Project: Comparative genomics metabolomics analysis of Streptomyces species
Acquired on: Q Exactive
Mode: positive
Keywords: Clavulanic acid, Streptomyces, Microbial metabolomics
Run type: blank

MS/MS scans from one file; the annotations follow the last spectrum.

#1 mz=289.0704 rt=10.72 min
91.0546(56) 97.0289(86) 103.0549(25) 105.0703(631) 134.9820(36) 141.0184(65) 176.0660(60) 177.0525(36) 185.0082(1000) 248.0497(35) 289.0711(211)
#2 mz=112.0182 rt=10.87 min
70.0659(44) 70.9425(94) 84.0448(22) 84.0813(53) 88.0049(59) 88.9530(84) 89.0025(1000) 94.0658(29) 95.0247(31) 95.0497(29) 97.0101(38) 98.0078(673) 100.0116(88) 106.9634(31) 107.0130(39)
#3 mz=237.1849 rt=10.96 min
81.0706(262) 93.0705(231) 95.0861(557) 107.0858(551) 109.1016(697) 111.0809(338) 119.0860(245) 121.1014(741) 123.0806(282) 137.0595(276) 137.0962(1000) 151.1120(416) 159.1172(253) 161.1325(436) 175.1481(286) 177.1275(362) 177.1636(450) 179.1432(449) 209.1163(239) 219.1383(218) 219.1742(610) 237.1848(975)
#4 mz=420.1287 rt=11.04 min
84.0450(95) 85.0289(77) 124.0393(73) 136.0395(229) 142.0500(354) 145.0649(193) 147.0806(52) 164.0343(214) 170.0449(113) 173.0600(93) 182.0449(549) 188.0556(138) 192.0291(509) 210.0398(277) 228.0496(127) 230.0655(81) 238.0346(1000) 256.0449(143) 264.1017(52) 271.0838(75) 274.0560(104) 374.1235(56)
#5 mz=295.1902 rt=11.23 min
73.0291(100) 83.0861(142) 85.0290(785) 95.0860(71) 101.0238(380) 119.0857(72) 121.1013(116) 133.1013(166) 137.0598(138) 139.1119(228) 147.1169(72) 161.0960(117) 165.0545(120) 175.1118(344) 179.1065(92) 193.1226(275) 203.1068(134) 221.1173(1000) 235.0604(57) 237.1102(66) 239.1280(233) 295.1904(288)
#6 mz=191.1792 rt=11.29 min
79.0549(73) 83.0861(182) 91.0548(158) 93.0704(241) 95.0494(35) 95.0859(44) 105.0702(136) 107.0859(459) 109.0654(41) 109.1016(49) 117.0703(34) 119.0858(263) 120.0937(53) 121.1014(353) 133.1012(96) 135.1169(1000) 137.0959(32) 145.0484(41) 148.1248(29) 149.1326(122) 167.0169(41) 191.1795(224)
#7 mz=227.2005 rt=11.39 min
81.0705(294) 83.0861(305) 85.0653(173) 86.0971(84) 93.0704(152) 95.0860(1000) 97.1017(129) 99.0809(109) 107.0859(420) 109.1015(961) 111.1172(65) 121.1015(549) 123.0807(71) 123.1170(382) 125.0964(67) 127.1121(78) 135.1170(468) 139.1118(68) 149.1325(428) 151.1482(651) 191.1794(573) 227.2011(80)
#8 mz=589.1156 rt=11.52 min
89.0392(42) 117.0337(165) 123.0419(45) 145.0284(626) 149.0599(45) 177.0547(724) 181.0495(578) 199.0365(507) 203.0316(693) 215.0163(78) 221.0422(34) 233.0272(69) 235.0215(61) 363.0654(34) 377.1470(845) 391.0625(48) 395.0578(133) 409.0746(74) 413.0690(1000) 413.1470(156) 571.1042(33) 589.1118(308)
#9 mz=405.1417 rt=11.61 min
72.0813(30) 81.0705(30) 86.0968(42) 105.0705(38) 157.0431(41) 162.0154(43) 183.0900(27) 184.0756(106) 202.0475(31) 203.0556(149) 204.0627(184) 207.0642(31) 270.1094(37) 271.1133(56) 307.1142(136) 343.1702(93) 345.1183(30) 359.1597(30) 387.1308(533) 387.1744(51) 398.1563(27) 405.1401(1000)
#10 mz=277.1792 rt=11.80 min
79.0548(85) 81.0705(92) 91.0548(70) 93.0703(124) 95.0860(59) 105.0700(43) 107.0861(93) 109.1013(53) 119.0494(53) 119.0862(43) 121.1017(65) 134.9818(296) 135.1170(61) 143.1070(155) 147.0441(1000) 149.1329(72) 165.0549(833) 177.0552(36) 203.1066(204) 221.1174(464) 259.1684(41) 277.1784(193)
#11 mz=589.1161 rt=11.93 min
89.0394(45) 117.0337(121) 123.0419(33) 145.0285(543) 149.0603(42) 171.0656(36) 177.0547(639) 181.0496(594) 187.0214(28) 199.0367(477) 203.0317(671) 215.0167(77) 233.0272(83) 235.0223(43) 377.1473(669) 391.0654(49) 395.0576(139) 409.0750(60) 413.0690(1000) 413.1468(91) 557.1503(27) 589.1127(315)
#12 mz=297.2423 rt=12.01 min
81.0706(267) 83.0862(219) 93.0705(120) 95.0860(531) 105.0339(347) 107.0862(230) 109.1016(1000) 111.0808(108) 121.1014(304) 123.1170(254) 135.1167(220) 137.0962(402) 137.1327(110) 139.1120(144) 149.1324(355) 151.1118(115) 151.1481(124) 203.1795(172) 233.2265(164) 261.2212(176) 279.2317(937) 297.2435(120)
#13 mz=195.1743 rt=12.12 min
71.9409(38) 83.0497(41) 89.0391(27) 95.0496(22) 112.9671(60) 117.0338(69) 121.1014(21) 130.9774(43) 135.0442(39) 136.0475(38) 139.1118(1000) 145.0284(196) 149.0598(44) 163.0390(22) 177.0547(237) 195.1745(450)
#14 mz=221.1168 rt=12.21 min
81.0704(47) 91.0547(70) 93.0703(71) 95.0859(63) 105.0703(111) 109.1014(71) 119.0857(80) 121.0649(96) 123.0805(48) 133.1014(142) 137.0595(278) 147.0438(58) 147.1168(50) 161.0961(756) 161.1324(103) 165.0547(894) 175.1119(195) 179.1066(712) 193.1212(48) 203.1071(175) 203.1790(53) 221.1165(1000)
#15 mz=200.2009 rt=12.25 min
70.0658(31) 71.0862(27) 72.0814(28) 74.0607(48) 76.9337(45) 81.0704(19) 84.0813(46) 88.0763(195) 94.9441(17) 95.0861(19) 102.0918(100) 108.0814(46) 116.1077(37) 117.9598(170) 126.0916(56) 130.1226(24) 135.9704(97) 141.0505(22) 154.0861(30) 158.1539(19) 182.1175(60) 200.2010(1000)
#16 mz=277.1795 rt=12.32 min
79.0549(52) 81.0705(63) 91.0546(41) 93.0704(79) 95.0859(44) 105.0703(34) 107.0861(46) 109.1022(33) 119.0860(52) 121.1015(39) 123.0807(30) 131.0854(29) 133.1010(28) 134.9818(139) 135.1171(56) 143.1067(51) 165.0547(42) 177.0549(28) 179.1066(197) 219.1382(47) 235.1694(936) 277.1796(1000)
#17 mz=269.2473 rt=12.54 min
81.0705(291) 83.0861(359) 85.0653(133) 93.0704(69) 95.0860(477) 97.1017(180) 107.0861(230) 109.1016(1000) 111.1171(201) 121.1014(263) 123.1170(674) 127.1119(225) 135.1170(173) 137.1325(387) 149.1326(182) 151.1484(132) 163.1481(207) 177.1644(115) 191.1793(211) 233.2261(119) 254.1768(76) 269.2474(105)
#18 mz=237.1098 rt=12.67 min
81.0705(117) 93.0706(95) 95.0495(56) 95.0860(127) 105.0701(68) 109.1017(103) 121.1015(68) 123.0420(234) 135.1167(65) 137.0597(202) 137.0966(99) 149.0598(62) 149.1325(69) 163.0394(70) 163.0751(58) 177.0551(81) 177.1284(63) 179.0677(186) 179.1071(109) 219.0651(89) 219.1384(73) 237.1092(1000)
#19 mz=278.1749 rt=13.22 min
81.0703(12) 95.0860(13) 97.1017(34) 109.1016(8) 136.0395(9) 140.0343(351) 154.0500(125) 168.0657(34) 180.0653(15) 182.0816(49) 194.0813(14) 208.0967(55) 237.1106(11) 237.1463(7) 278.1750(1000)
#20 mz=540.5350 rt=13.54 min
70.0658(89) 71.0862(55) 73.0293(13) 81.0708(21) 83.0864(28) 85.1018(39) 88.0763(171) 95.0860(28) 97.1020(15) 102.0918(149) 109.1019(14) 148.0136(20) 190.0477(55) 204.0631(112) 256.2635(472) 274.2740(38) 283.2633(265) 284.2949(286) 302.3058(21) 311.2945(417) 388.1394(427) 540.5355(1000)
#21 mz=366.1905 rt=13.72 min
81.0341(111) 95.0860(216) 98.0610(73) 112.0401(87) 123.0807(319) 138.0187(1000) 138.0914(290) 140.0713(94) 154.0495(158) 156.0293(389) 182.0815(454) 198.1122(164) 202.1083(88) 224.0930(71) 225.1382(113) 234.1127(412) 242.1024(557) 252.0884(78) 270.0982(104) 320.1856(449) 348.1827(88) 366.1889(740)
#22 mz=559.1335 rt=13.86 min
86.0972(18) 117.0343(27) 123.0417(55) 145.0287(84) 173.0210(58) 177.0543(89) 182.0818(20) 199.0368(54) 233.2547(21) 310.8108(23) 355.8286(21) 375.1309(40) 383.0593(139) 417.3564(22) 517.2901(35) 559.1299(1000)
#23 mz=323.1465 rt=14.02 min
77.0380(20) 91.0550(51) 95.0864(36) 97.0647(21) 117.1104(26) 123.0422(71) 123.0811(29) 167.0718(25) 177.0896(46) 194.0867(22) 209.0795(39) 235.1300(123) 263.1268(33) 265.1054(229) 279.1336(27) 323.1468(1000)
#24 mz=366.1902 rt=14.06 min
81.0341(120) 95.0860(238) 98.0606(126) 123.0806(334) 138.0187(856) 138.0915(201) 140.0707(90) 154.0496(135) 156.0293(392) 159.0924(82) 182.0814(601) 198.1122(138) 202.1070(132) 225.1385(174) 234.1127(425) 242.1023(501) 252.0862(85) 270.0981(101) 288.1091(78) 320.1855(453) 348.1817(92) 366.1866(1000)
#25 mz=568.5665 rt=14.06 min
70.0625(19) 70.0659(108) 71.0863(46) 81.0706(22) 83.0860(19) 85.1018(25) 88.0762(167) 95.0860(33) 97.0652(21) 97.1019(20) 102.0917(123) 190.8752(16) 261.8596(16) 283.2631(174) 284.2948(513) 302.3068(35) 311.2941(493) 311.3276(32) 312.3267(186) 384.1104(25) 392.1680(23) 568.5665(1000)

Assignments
1 (289.0704): Formula only (level 4): C15H12O6, [M+H]+.
Peaks:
- 91.0546: C7H7+ (C8H6O6 lost)
- 97.0289: C5H5O2+ (C10H8O4 lost)
- 105.0703: C8H9+ (C7H4O6 lost)
- 141.0184: C6H5O4+ (C9H8O2 lost)
- 185.0082: C7H5O6+ (C8H8 lost)
- 289.0711: C15H13O6+ precursor
2 (112.0182): No annotation.
3 (237.1849): Ion formula C15H25O2+; adduct and structure open. Likely class: Prenol lipids.
Peaks:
- 81.0706: C6H9+ (C9H16O2 lost)
- 93.0705: C7H9+ (C8H16O2 lost)
- 95.0861: C7H11+ (C8H14O2 lost)
- 107.0858: C8H11+ (C7H14O2 lost)
- 109.1016: C8H13+ (C7H12O2 lost)
- 111.0809: C7H11O+ (C8H14O lost)
- 119.0860: C9H11+ (C6H14O2 lost)
- 121.1014: C9H13+ (C6H12O2 lost)
- 123.0806: C8H11O+ (C7H14O lost)
- 137.0595: C8H9O2+ (C7H16 lost)
- 137.0962: C9H13O+ (C6H12O lost)
- 151.1120: C10H15O+ (C5H10O lost)
- 159.1172: C12H15+ (C3H10O2 lost)
- 161.1325: C12H17+ (C3H8O2 lost)
- 175.1481: C13H19+ (C2H6O2 lost)
- 177.1275: C12H17O+ (C3H8O lost)
- 177.1636: C13H21+ (C2H4O2 lost)
- 179.1432: C12H19O+ (C3H6O lost)
- 219.1742: C15H23O+ (H2O lost)
- 237.1848: C15H25O2+ precursor
4 (420.1287): Likely formula C20H21NO9 ([M+H]+, ion C20H22NO9+).
Peaks:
- 84.0450: C4H6NO+
- 85.0289: C4H5O2+
- 124.0393: C6H6NO2+
- 136.0395: C7H6NO2+
- 142.0500: C6H8NO3+
- 145.0649: C10H9O+
- 147.0806: C10H11O+
- 164.0343: C8H6NO3+
- 170.0449: C7H8NO4+
- 173.0600: C11H9O2+
- 182.0449: C8H8NO4+
- 188.0556: C7H10NO5+
- 192.0291: C9H6NO4+
- 210.0398: C9H8NO5+
- 230.0655: C9H12NO6+ (C11H10O3 lost)
- 238.0346: C10H8NO6+ (C10H14O3 lost)
- 256.0449: C10H10NO7+ (C10H12O2 lost)
- 264.1017: C17H14NO2+ (C3H8O7 lost)
- 274.0560: C10H12NO8+ (C10H10O lost)
- 374.1235: C19H20NO7+ (CH2O2 lost)
5 (295.1902): Likely formula C17H26O4 ([M+H]+, ion C17H27O4+).
Peaks:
- 73.0291: C3H5O2+
- 83.0861: C6H11+
- 85.0290: C4H5O2+
- 95.0860: C7H11+
- 101.0238: C4H5O3+ (C13H22O lost)
- 119.0857: C9H11+ (C8H16O4 lost)
- 121.1013: C9H13+ (C8H14O4 lost)
- 133.1013: C10H13+ (C7H14O4 lost)
- 137.0598: C8H9O2+ (C9H18O2 lost)
- 139.1119: C9H15O+ (C8H12O3 lost)
- 147.1169: C11H15+ (C6H12O4 lost)
- 161.0960: C11H13O+ (C6H14O3 lost)
- 165.0545: C9H9O3+ (C8H18O lost)
- 175.1118: C12H15O+ (C5H12O3 lost)
- 179.1065: C11H15O2+ (C6H12O2 lost)
- 193.1226: C12H17O2+ (C5H10O2 lost)
- 221.1173: C13H17O3+ (C4H10O lost)
- 239.1280: C13H19O4+ (C4H8 lost)
- 295.1904: C17H27O4+ precursor
6 (191.1792): Ion formula C14H23+; adduct and structure open.
Peaks:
- 79.0549: C6H7+ (C8H16 lost)
- 83.0861: C6H11+ (C8H12 lost)
- 91.0548: C7H7+ (C7H16 lost)
- 93.0704: C7H9+ (C7H14 lost)
- 95.0859: C7H11+ (C7H12 lost)
- 105.0702: C8H9+ (C6H14 lost)
- 107.0859: C8H11+ (C6H12 lost)
- 109.1016: C8H13+ (C6H10 lost)
- 119.0858: C9H11+ (C5H12 lost)
- 121.1014: C9H13+ (C5H10 lost)
- 133.1012: C10H13+ (C4H10 lost)
- 135.1169: C10H15+ (C4H8 lost)
- 149.1326: C11H17+ (C3H6 lost)
- 191.1795: C14H23+ precursor
7 (227.2005): Ion formula C14H27O2+; adduct and structure open.
Peaks:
- 81.0705: C6H9+ (C8H18O2 lost)
- 83.0861: C6H11+ (C8H16O2 lost)
- 85.0653: C5H9O+ (C9H18O lost)
- 93.0704: C7H9+ (C7H18O2 lost)
- 95.0860: C7H11+ (C7H16O2 lost)
- 97.1017: C7H13+ (C7H14O2 lost)
- 99.0809: C6H11O+ (C8H16O lost)
- 107.0859: C8H11+ (C6H16O2 lost)
- 109.1015: C8H13+ (C6H14O2 lost)
- 111.1172: C8H15+ (C6H12O2 lost)
- 121.1015: C9H13+ (C5H14O2 lost)
- 123.0807: C8H11O+ (C6H16O lost)
- 123.1170: C9H15+ (C5H12O2 lost)
- 125.0964: C8H13O+ (C6H14O lost)
- 127.1121: C8H15O+ (C6H12O lost)
- 139.1118: C9H15O+ (C5H12O lost)
- 149.1325: C11H17+ (C3H10O2 lost)
- 151.1482: C11H19+ (C3H8O2 lost)
- 191.1794: C14H23+ (2 H2O lost)
- 227.2011: C14H27O2+ precursor
8 (589.1156): Likely formula C25H26O15 ([M+Na]+, ion C25H26NaO15+). Likely class: Organooxygen compounds.
Chance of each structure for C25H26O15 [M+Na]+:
- COc1cc(C=CC(=O)OC(C(=O)O)C(O)C(O)C(OC(=O)c2cc(OC)c(O)c(OC)c2)C(=O)O)ccc1O (in silico) (0.13)
- COc1cc(C=CC(=O)OC(C(O)C(=O)O)C(O)C(OC(=O)c2cc(OC)c(O)c(OC)c2)C(=O)O)ccc1O (in silico) (0.05)
- other (0.82)
Peaks:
- 89.0392: C7H5+
- 117.0337: C8H5O+
- 123.0419: C5H8NaO2+
- 145.0284: C9H5O2+
- 149.0599: C9H9O2+
- 177.0547: C10H9O3+
- 181.0495: C9H9O4+
- 199.0365: C10H8NaO3+
- 203.0316: C9H8NaO4+
- 215.0163: C6H8NaO7+
- 233.0272: C6H10NaO8+
- 235.0215: C9H8NaO6+
- 395.0578: C15H16NaO11+ (C10H10O4 lost)
- 409.0746: C16H18NaO11+ (C9H8O4 lost)
- 413.0690: C15H18NaO12+ (C10H8O3 lost)
- 589.1118: C25H26NaO15+ precursor
9 (405.1417): No annotation.
10 (277.1792): Ion formula C17H25O3+; adduct and structure open.
Peaks:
- 79.0548: C6H7+ (C11H18O3 lost)
- 81.0705: C6H9+ (C11H16O3 lost)
- 91.0548: C7H7+ (C10H18O3 lost)
- 93.0703: C7H9+ (C10H16O3 lost)
- 95.0860: C7H11+ (C10H14O3 lost)
- 105.0700: C8H9+ (C9H16O3 lost)
- 107.0861: C8H11+ (C9H14O3 lost)
- 109.1013: C8H13+ (C9H12O3 lost)
- 119.0494: C8H7O+ (C9H18O2 lost)
- 119.0862: C9H11+ (C8H14O3 lost)
- 121.1017: C9H13+ (C8H12O3 lost)
- 135.1170: C10H15+ (C7H10O3 lost)
- 143.1070: C8H15O2+ (C9H10O lost)
- 147.0441: C9H7O2+ (C8H18O lost)
- 149.1329: C11H17+ (C6H8O3 lost)
- 165.0549: C9H9O3+ (C8H16 lost)
- 203.1066: C13H15O2+ (C4H10O lost)
- 221.1174: C13H17O3+ (C4H8 lost)
- 277.1784: C17H25O3+ precursor
11 (589.1161): Likely formula C25H26O15 ([M+Na]+, ion C25H26NaO15+). Likely class: Organooxygen compounds.
Chance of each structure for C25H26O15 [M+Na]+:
- COc1cc(C=CC(=O)OC(C(=O)O)C(O)C(O)C(OC(=O)c2cc(OC)c(O)c(OC)c2)C(=O)O)ccc1O (in silico) (0.13)
- COc1cc(C=CC(=O)OC(C(O)C(=O)O)C(O)C(OC(=O)c2cc(OC)c(O)c(OC)c2)C(=O)O)ccc1O (in silico) (0.05)
- other (0.82)
Peaks:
- 89.0394: C7H5+
- 117.0337: C8H5O+
- 145.0285: C9H5O2+
- 149.0603: C9H9O2+
- 177.0547: C10H9O3+
- 181.0496: C9H9O4+
- 199.0367: C10H8NaO3+
- 203.0317: C9H8NaO4+
- 215.0167: C6H8NaO7+
- 233.0272: C6H10NaO8+
- 235.0223: C9H8NaO6+
- 409.0750: C16H18NaO11+ (C9H8O4 lost)
- 413.0690: C15H18NaO12+ (C10H8O3 lost)
- 589.1127: C25H26NaO15+ precursor
12 (297.2423): Ion formula C18H33O3+; adduct and structure open.
Peaks:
- 81.0706: C6H9+
- 83.0862: C6H11+
- 93.0705: C7H9+
- 95.0860: C7H11+
- 105.0339: C7H5O+ (C11H28O2 lost)
- 107.0862: C8H11+ (C10H22O3 lost)
- 109.1016: C8H13+ (C10H20O3 lost)
- 111.0808: C7H11O+ (C11H22O2 lost)
- 121.1014: C9H13+ (C9H20O3 lost)
- 123.1170: C9H15+ (C9H18O3 lost)
- 135.1167: C10H15+ (C8H18O3 lost)
- 137.0962: C9H13O+ (C9H20O2 lost)
- 137.1327: C10H17+ (C8H16O3 lost)
- 139.1120: C9H15O+ (C9H18O2 lost)
- 149.1324: C11H17+ (C7H16O3 lost)
- 151.1118: C10H15O+ (C8H18O2 lost)
- 151.1481: C11H19+ (C7H14O3 lost)
- 203.1795: C15H23+ (C3H10O3 lost)
- 233.2265: C17H29+ (CH2O2 + H2O lost)
- 261.2212: C18H29O+ (2 H2O lost)
- 279.2317: C18H31O2+ (H2O lost)
- 297.2435: C18H33O3+ precursor
13 (195.1743): Ion formula C13H23O+; adduct and structure open.
Peaks:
- 83.0497: C5H7O+ (C8H16 lost)
- 139.1118: C9H15O+ (C4H8 lost)
- 195.1745: C13H23O+ precursor
14 (221.1168): Likely formula C13H16O3 ([M+H]+, ion C13H17O3+).
Chance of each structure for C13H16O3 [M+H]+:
- CC(=O)C=CC12OC1(C)C=CC(=O)C2(C)C (0.29)
- 7-tert-butyl-1-oxaspiro[4.5]deca-6,9-diene-2,8-dione, CC(C)(C)C1=CC2(C=CC1=O)CCC(=O)O2 (0.05)
- other (0.66)
Peaks:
- 81.0704: C6H9+ (C7H8O3 lost)
- 91.0547: C7H7+ (C6H10O3 lost)
- 93.0703: C7H9+ (C6H8O3 lost)
- 95.0859: C7H11+ (C6H6O3 lost)
- 105.0703: C8H9+ (C5H8O3 lost)
- 109.1014: C8H13+ (C5H4O3 lost)
- 119.0857: C9H11+ (C4H6O3 lost)
- 121.0649: C8H9O+ (C5H8O2 lost)
- 123.0805: C8H11O+ (C5H6O2 lost)
- 133.1014: C10H13+ (C3H4O3 lost)
- 137.0595: C8H9O2+ (C5H8O lost)
- 147.0438: C9H7O2+ (C4H10O lost)
- 147.1168: C11H15+ (C2H2O3 lost)
- 161.0961: C11H13O+ (C2H4O2 lost)
- 165.0547: C9H9O3+ (C4H8 lost)
- 175.1119: C12H15O+ (CH2O2 lost)
- 179.1066: C11H15O2+ (C2H2O lost)
- 203.1071: C13H15O2+ (H2O lost)
- 221.1165: C13H17O3+ precursor
15 (200.2009): Likely formula C12H25NO ([M+H]+, ion C12H26NO+).
Chance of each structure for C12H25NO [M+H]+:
- Dodecanamide, CCCCCCCCCCCC(N)=O (0.47)
- other (0.53)
Peaks:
- 70.0658: C4H8N+ (C8H18O lost)
- 71.0862: C5H11+ (C7H15NO lost)
- 72.0814: C4H10N+ (C8H16O lost)
- 74.0607: C3H8NO+ (C9H18 lost)
- 81.0704: C6H9+ (C6H17NO lost)
- 84.0813: C5H10N+ (C7H16O lost)
- 88.0763: C4H10NO+ (C8H16 lost)
- 95.0861: C7H11+ (C5H15NO lost)
- 102.0918: C5H12NO+ (C7H14 lost)
- 116.1077: C6H14NO+ (C6H12 lost)
- 130.1226: C7H16NO+ (C5H10 lost)
- 158.1539: C9H20NO+ (C3H6 lost)
- 200.2010: C12H26NO+ precursor
16 (277.1795): Ion formula C17H25O3+; adduct and structure open.
Peaks:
- 79.0549: C6H7+ (C11H18O3 lost)
- 81.0705: C6H9+ (C11H16O3 lost)
- 91.0546: C7H7+ (C10H18O3 lost)
- 93.0704: C7H9+ (C10H16O3 lost)
- 95.0859: C7H11+ (C10H14O3 lost)
- 107.0861: C8H11+ (C9H14O3 lost)
- 119.0860: C9H11+ (C8H14O3 lost)
- 121.1015: C9H13+ (C8H12O3 lost)
- 135.1171: C10H15+ (C7H10O3 lost)
- 143.1067: C8H15O2+ (C9H10O lost)
- 165.0547: C9H9O3+ (C8H16 lost)
- 179.1066: C11H15O2+ (C6H10O lost)
- 219.1382: C14H19O2+ (C3H6O lost)
- 235.1694: C15H23O2+ (C2H2O lost)
- 277.1796: C17H25O3+ precursor
17 (269.2473): Likely formula C17H32O2 ([M+H]+, ion C17H33O2+).
Peaks:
- 81.0705: C6H9+ (C11H24O2 lost)
- 83.0861: C6H11+ (C11H22O2 lost)
- 85.0653: C5H9O+ (C12H24O lost)
- 93.0704: C7H9+ (C10H24O2 lost)
- 95.0860: C7H11+ (C10H22O2 lost)
- 97.1017: C7H13+ (C10H20O2 lost)
- 107.0861: C8H11+ (C9H22O2 lost)
- 109.1016: C8H13+ (C9H20O2 lost)
- 111.1171: C8H15+ (C9H18O2 lost)
- 121.1014: C9H13+ (C8H20O2 lost)
- 123.1170: C9H15+ (C8H18O2 lost)
- 127.1119: C8H15O+ (C9H18O lost)
- 135.1170: C10H15+ (C7H18O2 lost)
- 137.1325: C10H17+ (C7H16O2 lost)
- 151.1484: C11H19+ (C6H14O2 lost)
- 191.1793: C14H23+ (C3H10O2 lost)
- 233.2261: C17H29+ (2 H2O lost)
- 269.2474: C17H33O2+ precursor
18 (237.1098): Ion formula C11H18NaO4+; adduct and structure open. This ion alone may not settle the call.
Peaks:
- 81.0705: C6H9+ (C5H9NaO4 lost)
- 93.0706: C7H9+ (C4H9NaO4 lost)
- 95.0495: C6H7O+ (C5H11NaO3 lost)
- 95.0860: C7H11+ (C4H7NaO4 lost)
- 105.0701: C8H9+ (C3H9NaO4 lost)
- 109.1017: C8H13+ (C3H5NaO4 lost)
- 121.1015: C9H13+ (C2H5NaO4 lost)
- 123.0420: C5H8NaO2+ (C6H10O2 lost)
- 135.1167: C10H15+ (CH3NaO4 lost)
- 137.0597: C8H9O2+ (C3H9NaO2 lost)
- 137.0966: C9H13O+ (C2H5NaO3 lost)
- 149.0598: C9H9O2+ (C2H9NaO2 lost)
- 163.0751: C10H11O2+ (CH7NaO2 lost)
- 179.0677: C8H12NaO3+ (C3H6O lost)
- 179.1071: C11H15O2+ (H3NaO2 lost)
- 237.1092: C11H18NaO4+ precursor
19 (278.1749): Likely formula C16H23NO3 ([M+H]+, ion C16H24NO3+).
Chance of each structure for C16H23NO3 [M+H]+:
- Cordypyridone B, C=CC1(C)CC(C)CC(C)C1c1c(O)ccn(O)c1=O (0.17)
- CC1CC(C)C2c3c(ccn(O)c3=O)OC(C)C2(C)C1 (0.16)
- C=CCC1CC(C)CC(C)C1c1c(O)ccn(O)c1=O (0.12)
- Hypocrellutin A, CC1CC(C)C2c3c(ccn(O)c3=O)OC(C)(C1)C2C (0.10)
- other (0.45)
Peaks:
- 97.1017: C7H13+ (C9H11NO3 lost)
- 140.0343: C6H6NO3+ (C10H18 lost)
- 154.0500: C7H8NO3+ (C9H16 lost)
- 168.0657: C8H10NO3+ (C8H14 lost)
- 180.0653: C9H10NO3+ (C7H14 lost)
- 182.0816: C9H12NO3+ (C7H12 lost)
- 194.0813: C10H12NO3+ (C6H12 lost)
- 208.0967: C11H14NO3+ (C5H10 lost)
- 278.1750: C16H24NO3+ precursor
20 (540.5350): Ion formula C34H70NO3+; adduct and structure open.
Peaks:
- 70.0658: C4H8N+
- 71.0862: C5H11+
- 81.0708: C6H9+
- 83.0864: C6H11+
- 85.1018: C6H13+
- 88.0763: C4H10NO+
- 95.0860: C7H11+
- 102.0918: C5H12NO+
- 256.2635: C16H34NO+
- 274.2740: C16H36NO2+
- 283.2633: C18H35O2+
- 284.2949: C18H38NO+
- 302.3058: C18H40NO2+
- 311.2945: C20H39O2+
- 540.5355: C34H70NO3+ precursor
21 (366.1905): No confident match or formula.
22 (559.1335): Unknown.
23 (323.1465): Likely formula C15H24O6 ([M+Na]+, ion C15H24NaO6+).
Peaks:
- 77.0380: C6H5+
- 91.0550: C7H7+
- 95.0864: C7H11+
- 97.0647: C6H9O+
- 123.0422: C5H8NaO2+
- 123.0811: C8H11O+
- 177.0896: C9H14NaO2+ (C6H10O4 lost)
- 209.0795: C9H14NaO4+ (C6H10O2 lost)
- 235.1300: C12H20NaO3+ (C3H4O3 lost)
- 263.1268: C13H20NaO4+ (C2H4O2 lost)
- 265.1054: C12H18NaO5+ (C3H6O lost)
- 323.1468: C15H24NaO6+ precursor
24 (366.1902): No confident match or formula.
25 (568.5665): Ion formula C36H74NO3+; adduct and structure open. Likely class: Fatty Acyls.
Peaks:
- 71.0863: C5H11+
- 81.0706: C6H9+
- 85.1018: C6H13+
- 95.0860: C7H11+
- 97.0652: C6H9O+
- 283.2631: C18H35O2+
- 284.2948: C18H38NO+
- 302.3068: C18H40NO2+
- 311.2941: C20H39O2+
- 312.3267: C20H42NO+
- 568.5665: C36H74NO3+ precursor
